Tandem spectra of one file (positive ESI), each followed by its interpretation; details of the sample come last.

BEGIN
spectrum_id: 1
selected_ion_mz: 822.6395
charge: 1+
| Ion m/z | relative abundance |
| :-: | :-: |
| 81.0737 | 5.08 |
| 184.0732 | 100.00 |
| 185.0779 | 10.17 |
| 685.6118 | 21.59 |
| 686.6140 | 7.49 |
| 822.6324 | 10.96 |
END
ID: Lipid: PC O-40:5 (C48H88NO7P, [M+H]+). Only the total of carbons and double bonds is known. Elutes at 9.2 min.
Annotated peaks: 822.6324 C48H89NO7P+ precursor; 685.6118 C45H81O4+ (loss of C3H8NO3P); 184.0732 C5H15NO4P+

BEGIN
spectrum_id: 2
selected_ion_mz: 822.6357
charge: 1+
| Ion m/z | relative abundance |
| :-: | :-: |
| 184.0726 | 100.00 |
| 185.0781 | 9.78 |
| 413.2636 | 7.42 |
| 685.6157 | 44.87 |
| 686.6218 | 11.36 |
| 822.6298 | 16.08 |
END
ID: [M+H]+ of PC O-40:5, C48H88NO7P (rule-based lipid annotation). Only the total of carbons and double bonds is known. Elutes at 9.8 min.
Annotated peaks: 822.6298 C48H89NO7P+ precursor; 685.6157 C45H81O4+ (loss of C3H8NO3P); 184.0726 C5H15NO4P+

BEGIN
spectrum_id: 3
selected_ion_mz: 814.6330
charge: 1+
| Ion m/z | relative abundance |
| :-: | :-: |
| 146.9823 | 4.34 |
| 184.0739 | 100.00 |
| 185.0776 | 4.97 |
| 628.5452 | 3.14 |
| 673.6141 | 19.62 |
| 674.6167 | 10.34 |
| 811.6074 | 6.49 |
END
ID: The ion is C46H89NO8P+. Elutes at 10.0 min.
Annotated peaks: 673.6141 C44H81O4+ (loss of C2H8NO4P); 184.0739 C5H15NO4P+

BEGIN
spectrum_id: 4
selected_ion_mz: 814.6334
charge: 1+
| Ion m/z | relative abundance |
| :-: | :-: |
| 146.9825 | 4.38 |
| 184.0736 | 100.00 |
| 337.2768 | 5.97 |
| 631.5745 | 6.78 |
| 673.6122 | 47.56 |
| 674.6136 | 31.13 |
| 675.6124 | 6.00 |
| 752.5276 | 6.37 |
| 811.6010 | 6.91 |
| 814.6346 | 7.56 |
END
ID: The ion is C46H89NO8P+. Elutes at 10.6 min.
Annotated peaks: 814.6346 C46H89NO8P+ precursor; 673.6122 C44H81O4+ (loss of C2H8NO4P); 184.0736 C5H15NO4P+

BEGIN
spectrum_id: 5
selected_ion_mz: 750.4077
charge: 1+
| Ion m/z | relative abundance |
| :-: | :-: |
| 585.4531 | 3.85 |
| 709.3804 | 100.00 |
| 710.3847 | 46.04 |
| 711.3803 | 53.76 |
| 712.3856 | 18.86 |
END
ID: Formula only (level 4): ion C42H50F2N9O2+; adduct uncertain. Elutes at 11.5 min.
Annotated peaks: 709.3804 C40H47F2N8O2+ (loss of C2H3N)

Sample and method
Acquired on: maXis
Run details: blank injection
Run details: method: C18 RP-UPLC, Bruker maXis Impact QTOF; material: food; extract: ethanol
Dataset: ONR - Human Diet - QTOF
MassIVE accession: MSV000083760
